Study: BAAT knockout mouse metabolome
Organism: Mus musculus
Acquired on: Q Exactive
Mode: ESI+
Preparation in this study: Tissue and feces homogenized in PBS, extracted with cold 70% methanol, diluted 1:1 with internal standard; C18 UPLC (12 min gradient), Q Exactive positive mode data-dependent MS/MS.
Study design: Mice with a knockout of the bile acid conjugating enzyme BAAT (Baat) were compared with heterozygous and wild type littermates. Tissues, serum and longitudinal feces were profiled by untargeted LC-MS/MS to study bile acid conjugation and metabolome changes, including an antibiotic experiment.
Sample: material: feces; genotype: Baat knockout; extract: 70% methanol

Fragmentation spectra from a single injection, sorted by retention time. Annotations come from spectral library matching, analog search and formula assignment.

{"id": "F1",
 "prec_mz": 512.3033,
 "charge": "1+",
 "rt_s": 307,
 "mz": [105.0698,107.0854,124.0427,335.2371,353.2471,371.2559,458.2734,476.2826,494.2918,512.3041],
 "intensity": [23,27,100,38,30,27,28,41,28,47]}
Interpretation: Level 3: related to the [M+H]+ ion of (((3a,7a)-3,7-dihydroxy-12-oxo-24-oxocholan-24-yl)amino)ethanesulfonic acid, CC(CCC(=O)NCCS(=O)(=O)O)C1CCC2C3C(O)CC4CC(O)CCC4(C)C3CC(=O)C12C, with +CH2 -O (-1.9793 Da). (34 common, 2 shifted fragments) Formula C27H45NO6S, [M+H]+. Treat the relationship as a lead only.

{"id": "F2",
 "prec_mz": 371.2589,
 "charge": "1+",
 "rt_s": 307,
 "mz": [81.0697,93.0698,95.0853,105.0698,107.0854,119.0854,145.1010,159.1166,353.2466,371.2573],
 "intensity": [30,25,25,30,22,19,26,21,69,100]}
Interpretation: Fragment formulas: 353.2466 C24H33O2+, 145.1010 C11H13+, 105.0698 C8H9+, 95.0853 C7H11+, 93.0698 C7H9+, 81.0697 C6H9+. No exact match. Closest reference: Gitoxigenin, CC12CCC(O)CC1CCC1C2CCC2(C)C(C3=CC(=O)OC3)C(O)CC12O ([M+H-H2O]+ 373.2373), shifted by -1.9793 (+CH2 -O). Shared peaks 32, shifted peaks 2. Ion formula C24H35O3+. The formula is firmer than the structure. Co-elutes with F1, which gives this ion as a fragment: possibly formed in the source.

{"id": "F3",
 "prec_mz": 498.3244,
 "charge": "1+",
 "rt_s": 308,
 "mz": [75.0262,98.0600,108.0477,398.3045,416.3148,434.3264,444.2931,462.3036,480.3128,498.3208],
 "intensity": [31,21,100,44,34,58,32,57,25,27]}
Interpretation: Likely formula C27H47NO5S ([M+H]+, ion C27H48NO5S+). Class: Steroids and steroid derivatives.
Ranked candidates for C27H47NO5S [M+H]+: CC(CCC(=O)NCCS(C)=O)C1CCC2C3C(O)CC4CC(O)CCC4(C)C3CC(O)C12C 0.19 | CC(CCC(=O)NCCS(C)=O)C1CCC2C3C(O)C(O)C4CC(O)CCC4(C)C3CCC12C (in silico) 0.11 | none of these 0.70

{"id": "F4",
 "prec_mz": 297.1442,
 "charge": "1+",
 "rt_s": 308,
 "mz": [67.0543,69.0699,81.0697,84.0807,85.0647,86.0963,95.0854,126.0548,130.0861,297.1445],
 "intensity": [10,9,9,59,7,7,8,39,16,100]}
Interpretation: Likely formula C14H20N2O5 ([M+H]+, ion C14H21N2O5+). Class: Carboxylic acids and derivatives.
Ranked candidates for C14H20N2O5 [M+H]+: CC(=O)NC(CCCCn1cc(O)c(=O)cc1C)C(=O)O (in silico) 0.10 | CC(=O)NC(CCCCn1ccc(=O)c(O)c1C)C(=O)O (in silico) 0.07 | none of these 0.83

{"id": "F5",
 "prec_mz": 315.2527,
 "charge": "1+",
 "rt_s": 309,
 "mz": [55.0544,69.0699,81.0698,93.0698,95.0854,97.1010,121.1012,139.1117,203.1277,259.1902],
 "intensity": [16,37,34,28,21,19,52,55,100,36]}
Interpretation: Assigned ions: 203.1277 C10H19O4+, 139.1117 C9H15O+, 121.1012 C9H13+. [M+H]+ of Dibutyl sebacate (C18H34O4); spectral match. CCCCOC(=O)CCCCCCCCC(=O)OCCCC

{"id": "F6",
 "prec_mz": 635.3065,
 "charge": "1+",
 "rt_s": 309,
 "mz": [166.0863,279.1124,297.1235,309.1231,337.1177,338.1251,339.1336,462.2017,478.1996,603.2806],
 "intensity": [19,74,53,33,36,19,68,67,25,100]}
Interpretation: Likely formula C34H42N4O8 ([M+H]+, ion C34H43N4O8+).
Ranked candidates for C34H42N4O8 [M+H]+: CCC1=C(C)C(=O)NC1Cc1[nH]c2c(c1C)C(=O)C(C(=O)OC)C2c1[nH]c(CC2NC(=O)C(CCO)=C2C)c(C)c1CCC(=O)O (in silico) 0.07 | C=CC1=C(C)C(Cc2[nH]c(C3c4[nH]c(CC5NC(=O)C(C)C5CCO)c(C)c4C(=O)C3C(=O)OC)c(CCC(=O)O)c2C)NC1=O (in silico) 0.03 | none of these 0.90

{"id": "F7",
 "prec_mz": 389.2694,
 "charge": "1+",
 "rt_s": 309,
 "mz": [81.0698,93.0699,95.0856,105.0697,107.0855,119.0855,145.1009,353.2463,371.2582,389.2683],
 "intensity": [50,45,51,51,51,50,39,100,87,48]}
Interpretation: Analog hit: cholic acid | CC(CCC(=O)O)C1CCC2C3C(O)CC4CC(O)CCC4(C)C3CC(O)C12C | [M+H-H2O]+ | delta -2.0157 | -H2. (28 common, 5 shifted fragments) That gives C24H37O4+. Treat the relationship as a lead only.

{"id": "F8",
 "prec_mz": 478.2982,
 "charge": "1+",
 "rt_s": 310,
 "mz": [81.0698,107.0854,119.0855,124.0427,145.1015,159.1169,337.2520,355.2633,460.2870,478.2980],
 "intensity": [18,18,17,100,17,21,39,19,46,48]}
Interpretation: Level 3: related to the [M+H-2H2O]+ ion of Taurocholic acid, CC(CCC(=O)NCCS(=O)(=O)O)C1CCC2C3C(O)CC4CC(O)CCC4(C)C3CC(O)C12C, with +CH2 -O (-1.9793 Da). (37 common, 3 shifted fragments) That gives C27H44NO4S+. The scaffold is a hypothesis.

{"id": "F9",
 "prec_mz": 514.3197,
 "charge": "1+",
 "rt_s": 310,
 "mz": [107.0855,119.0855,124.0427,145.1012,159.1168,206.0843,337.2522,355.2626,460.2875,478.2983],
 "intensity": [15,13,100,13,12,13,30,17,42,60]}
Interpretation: Likely formula C27H47NO6S ([M+H]+, ion C27H48NO6S+). Class: Steroids and steroid derivatives.
Ranked candidates for C27H47NO6S [M+H]+: CC(CCC(=O)NCCS(C)(=O)=O)C1CCC2C3C(O)CC4CC(O)CCC4(C)C3CC(O)C12C 0.45 | CC(CCC(=O)NCCS(C)(=O)=O)C1CCC2C3C(O)C(O)C4CC(O)CCC4(C)C3CCC12C (in silico) 0.04 | none of these 0.51

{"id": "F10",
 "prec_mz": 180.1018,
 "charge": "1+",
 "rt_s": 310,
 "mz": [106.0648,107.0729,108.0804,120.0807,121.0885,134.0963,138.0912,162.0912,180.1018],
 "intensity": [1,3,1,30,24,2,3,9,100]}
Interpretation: Main product ions: 162.0912 C10H12NO+, 138.0912 C8H12NO+, 120.0807 C8H10N+. Composition C10H14NO2+; not identified further. Class: Pyridines and derivatives.

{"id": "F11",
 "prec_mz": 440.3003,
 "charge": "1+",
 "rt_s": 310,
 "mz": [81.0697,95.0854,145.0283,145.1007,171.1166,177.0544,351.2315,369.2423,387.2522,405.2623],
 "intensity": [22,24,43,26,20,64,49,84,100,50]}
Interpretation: Likely formula C24H38O6 ([M+NH4]+, ion C24H42NO6+).

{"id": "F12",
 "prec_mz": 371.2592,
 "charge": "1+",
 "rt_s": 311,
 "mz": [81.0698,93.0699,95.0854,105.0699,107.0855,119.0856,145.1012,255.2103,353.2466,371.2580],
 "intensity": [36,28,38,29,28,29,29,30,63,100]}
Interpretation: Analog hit: cholic acid | CC(CCC(=O)O)C1CCC2C3C(O)CC4CC(O)CCC4(C)C3CC(O)C12C | [M+H-2H2O]+ | delta -2.0157 | -H2. 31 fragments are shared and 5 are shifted. Ion formula C24H35O3+. The link is tentative. Possibly an in-source product of F7.

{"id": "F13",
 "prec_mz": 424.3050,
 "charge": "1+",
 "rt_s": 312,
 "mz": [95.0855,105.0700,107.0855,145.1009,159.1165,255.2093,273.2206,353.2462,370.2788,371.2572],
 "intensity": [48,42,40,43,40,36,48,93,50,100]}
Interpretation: Fragments: 371.2572 C24H35O3+, 353.2462 C24H33O2+, 273.2206 C19H29O+, 95.0855 C7H11+. Likely formula C24H38O5 ([M+NH4]+, ion C24H42NO5+). Class: Steroids and steroid derivatives.
Ranked candidates for C24H38O5 [M+NH4]+: 3-Dehydrocholic acid, CC(CCC(=O)O)C1CCC2C3C(O)CC4CC(=O)CCC4(C)C3CC(O)C12C 0.19 | CC(C(O)CC(=O)O)C1CCC2C3C(=O)CC4CC(O)CCC4(C)C3CCC12C (in silico) 0.03 | none of these 0.78

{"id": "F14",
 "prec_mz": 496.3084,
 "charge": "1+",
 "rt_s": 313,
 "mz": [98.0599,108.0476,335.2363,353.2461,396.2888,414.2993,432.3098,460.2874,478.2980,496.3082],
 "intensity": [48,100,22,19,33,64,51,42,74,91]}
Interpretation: Composition C27H46NO5S+; not identified further.

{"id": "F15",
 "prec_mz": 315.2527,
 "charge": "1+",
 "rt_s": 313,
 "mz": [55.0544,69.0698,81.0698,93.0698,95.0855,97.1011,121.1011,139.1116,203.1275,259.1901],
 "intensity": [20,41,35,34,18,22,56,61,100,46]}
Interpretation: Dibutyl sebacate, C18H34O4, [M+H]+, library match (level 2). SMILES CCCCOC(=O)CCCCCCCCC(=O)OCCCC. Class: Fatty Acyls.

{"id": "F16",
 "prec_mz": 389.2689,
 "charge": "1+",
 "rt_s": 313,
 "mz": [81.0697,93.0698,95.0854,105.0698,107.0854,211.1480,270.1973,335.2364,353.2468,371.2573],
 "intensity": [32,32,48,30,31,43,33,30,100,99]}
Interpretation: Composition C24H37O4+; not identified further. Class: Steroids and steroid derivatives. Possibly formed in the source.

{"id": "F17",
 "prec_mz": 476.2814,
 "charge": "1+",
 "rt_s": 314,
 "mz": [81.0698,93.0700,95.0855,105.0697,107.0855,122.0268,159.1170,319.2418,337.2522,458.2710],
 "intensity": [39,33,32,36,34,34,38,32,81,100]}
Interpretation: Composition C27H42NO4S+; not identified further. Class: Steroids and steroid derivatives. Possibly formed in the source.

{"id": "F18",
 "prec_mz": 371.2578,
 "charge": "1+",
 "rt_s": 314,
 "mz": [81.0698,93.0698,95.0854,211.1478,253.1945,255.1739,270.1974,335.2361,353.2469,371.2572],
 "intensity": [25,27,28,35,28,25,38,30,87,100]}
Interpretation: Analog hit: Gitoxigenin | CC12CCC(O)CC1CCC1C2CCC2(C)C(C3=CC(=O)OC3)C(O)CC12O | [M+H-H2O]+ | delta -1.9793 | +CH2 -O. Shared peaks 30, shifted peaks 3. Ion formula C24H35O3+. Treat the relationship as a lead only. Possibly an in-source product of F13.

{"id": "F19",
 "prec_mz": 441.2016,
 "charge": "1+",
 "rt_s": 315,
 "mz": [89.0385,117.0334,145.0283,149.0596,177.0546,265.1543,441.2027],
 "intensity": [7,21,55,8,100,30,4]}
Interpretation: Peaks explained: 177.0546 C10H9O3+, 145.0283 C9H5O2+. [M+H]+ of C24H28N2O6. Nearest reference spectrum Diferuloyl putrescine, COc1cc(C=CC(=O)NCCCCNC(=O)C=Cc2ccc(O)c(OC)c2)ccc1O; the fit is partial, so an isomer is as likely.

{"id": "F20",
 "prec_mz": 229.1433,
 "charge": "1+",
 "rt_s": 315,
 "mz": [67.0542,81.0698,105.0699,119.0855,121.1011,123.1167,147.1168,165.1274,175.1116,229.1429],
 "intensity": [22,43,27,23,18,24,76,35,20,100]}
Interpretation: Assigned ions: 165.1274 C11H17O+, 147.1168 C11H15+, 123.1167 C9H15+, 119.0855 C9H11+, 105.0699 C8H9+, 81.0698 C6H9+. FA 12:2;O2, C12H20O4, [M+H]+ (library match).

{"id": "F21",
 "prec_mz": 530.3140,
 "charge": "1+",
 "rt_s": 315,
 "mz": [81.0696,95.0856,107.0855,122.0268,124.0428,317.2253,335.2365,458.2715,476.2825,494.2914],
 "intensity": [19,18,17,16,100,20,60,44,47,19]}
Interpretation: Likely formula C27H47NO7S ([M+H]+, ion C27H48NO7S+).

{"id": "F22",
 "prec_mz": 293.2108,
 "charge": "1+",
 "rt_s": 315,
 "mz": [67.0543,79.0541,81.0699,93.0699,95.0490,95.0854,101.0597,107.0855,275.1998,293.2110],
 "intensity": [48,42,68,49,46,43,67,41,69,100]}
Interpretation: Composition C18H29O3+; not identified further.

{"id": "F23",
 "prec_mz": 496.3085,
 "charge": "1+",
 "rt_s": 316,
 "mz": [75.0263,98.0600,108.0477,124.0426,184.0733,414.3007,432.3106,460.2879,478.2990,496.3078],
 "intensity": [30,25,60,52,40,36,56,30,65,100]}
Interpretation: Formula only (level 4): ion C27H46NO5S+; adduct uncertain.

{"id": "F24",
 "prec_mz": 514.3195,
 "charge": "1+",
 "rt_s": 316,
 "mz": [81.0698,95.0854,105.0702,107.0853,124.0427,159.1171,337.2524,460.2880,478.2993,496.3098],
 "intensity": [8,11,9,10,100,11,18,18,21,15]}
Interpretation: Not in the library, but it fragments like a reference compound (CC(CCC(=O)O)C1CCC2C3C(O)CC4CC(N(C)CCS(=O)(=O)O)CCC4(C)C3CC(O)C12C) offset by -15.9949 = -O. 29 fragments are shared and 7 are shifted. So [M+H]+ of C27H47NO6S. Probably one oxygen fewer (a deoxy form); the site is not known. The link is tentative.

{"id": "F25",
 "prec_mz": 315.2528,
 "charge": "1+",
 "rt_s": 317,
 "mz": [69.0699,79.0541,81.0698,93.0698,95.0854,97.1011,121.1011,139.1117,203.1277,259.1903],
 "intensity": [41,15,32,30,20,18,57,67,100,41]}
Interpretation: C18H34O4, seen as [M+H]+. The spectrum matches Dibutyl sebacate, CCCCOC(=O)CCCCCCCCC(=O)OCCCC (MSI level 2).

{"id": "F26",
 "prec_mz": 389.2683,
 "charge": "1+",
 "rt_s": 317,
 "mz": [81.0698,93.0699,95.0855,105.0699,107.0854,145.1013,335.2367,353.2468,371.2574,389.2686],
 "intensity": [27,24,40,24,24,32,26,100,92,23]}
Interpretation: Main product ions: 371.2574 C24H35O3+, 353.2468 C24H33O2+, 335.2367 C24H31O+, 145.1013 C11H13+, 95.0855 C7H11+, 81.0698 C6H9+. Composition C24H37O4+; not identified further. Class: Steroids and steroid derivatives. Possibly formed in the source.

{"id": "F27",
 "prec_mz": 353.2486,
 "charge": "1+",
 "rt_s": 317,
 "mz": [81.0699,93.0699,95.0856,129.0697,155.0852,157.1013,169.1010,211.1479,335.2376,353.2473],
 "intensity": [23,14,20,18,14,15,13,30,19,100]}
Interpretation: Tentative composition C24H33O2+. Possibly formed in the source.

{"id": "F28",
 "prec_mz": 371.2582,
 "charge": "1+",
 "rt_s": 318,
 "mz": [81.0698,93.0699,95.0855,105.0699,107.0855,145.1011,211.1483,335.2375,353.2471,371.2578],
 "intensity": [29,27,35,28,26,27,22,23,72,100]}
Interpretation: Assigned ions: 353.2471 C24H33O2+, 105.0699 C8H9+, 95.0855 C7H11+, 81.0698 C6H9+. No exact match. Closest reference: Gitoxigenin, CC12CCC(O)CC1CCC1C2CCC2(C)C(C3=CC(=O)OC3)C(O)CC12O ([M+H-H2O]+ 373.2373), shifted by -1.9793 (+CH2 -O). (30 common, 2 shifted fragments) That gives C24H35O3+. The scaffold is a hypothesis. Co-elutes with F26, which gives this ion as a fragment: possibly formed in the source.

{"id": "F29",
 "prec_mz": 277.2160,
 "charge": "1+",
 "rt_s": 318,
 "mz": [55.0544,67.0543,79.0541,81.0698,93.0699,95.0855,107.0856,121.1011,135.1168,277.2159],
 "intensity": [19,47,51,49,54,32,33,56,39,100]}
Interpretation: Composition C18H29O2+; not identified further. Class: Fatty Acyls.

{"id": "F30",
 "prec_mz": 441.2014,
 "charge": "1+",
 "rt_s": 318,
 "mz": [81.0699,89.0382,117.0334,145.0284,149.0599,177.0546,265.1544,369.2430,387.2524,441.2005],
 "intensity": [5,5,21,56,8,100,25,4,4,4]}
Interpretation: Characteristic ions: 177.0546 feruloyl acylium. C24H28N2O6, [M+H]+: Diferuloyl putrescine or an isomer (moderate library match). COc1cc(C=CC(=O)NCCCCNC(=O)C=Cc2ccc(O)c(OC)c2)ccc1O

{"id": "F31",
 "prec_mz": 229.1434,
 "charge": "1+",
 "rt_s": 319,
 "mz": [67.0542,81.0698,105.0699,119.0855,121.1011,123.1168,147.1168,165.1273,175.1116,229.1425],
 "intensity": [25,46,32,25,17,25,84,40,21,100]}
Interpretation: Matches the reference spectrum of FA 12:2;O2: C12H20O4, ion [M+H]+. Class: fatty acid.

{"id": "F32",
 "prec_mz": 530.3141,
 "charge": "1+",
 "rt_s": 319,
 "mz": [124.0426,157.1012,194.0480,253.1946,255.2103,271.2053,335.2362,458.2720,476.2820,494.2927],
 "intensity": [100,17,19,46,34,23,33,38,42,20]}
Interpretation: Likely formula C27H47NO7S ([M+H]+, ion C27H48NO7S+). Class: Steroids and steroid derivatives.

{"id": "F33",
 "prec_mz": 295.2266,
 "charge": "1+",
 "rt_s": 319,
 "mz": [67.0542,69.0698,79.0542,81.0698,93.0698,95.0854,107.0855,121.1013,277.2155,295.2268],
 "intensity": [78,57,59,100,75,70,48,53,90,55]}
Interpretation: Main product ions: 277.2155 C18H29O2+, 93.0698 C7H9+, 81.0698 C6H9+, 67.0542 C5H7+. Composition C18H31O3+; not identified further.

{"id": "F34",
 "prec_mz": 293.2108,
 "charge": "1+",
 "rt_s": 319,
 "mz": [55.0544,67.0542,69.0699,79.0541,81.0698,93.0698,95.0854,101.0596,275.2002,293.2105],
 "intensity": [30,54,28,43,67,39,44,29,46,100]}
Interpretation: Composition C18H29O3+; not identified further. Class: Fatty Acyls.

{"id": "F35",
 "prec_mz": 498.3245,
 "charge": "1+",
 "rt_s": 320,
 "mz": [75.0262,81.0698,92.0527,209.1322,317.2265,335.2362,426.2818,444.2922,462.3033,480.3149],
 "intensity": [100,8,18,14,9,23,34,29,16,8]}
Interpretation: Likely formula C27H47NO5S ([M+H]+, ion C27H48NO5S+). Class: Steroids and steroid derivatives.
Ranked candidates for C27H47NO5S [M+H]+: CSCCNC(=O)CCC(C)C1CCC2C3C(O)C(O)C4CC(O)CCC4(C)C3CC(O)C12C (in silico) 0.12 | CSCCNC(=O)CCC(C)C1CCC2C3C(O)CC4(O)CC(O)CCC4(C)C3CC(O)C12C (in silico) 0.04 | none of these 0.84

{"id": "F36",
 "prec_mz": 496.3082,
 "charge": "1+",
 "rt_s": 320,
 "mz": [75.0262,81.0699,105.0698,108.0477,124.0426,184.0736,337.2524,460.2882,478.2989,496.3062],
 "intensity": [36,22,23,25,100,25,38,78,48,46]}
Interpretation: Main product ions: 460.2882 C27H42NO3S+, 124.0426 C3H10NO2S+. Composition C27H46NO5S+; not identified further. Class: Steroids and steroid derivatives.

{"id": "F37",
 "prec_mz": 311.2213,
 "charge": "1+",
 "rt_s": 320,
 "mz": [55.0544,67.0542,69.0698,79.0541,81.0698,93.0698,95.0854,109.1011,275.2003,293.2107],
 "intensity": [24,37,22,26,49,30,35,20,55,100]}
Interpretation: Composition C18H31O4+; not identified further.

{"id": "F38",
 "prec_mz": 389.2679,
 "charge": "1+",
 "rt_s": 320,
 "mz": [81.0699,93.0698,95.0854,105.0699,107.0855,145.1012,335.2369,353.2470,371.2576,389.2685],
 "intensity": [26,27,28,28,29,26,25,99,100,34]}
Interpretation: Composition C24H37O4+; not identified further. Class: Steroids and steroid derivatives.
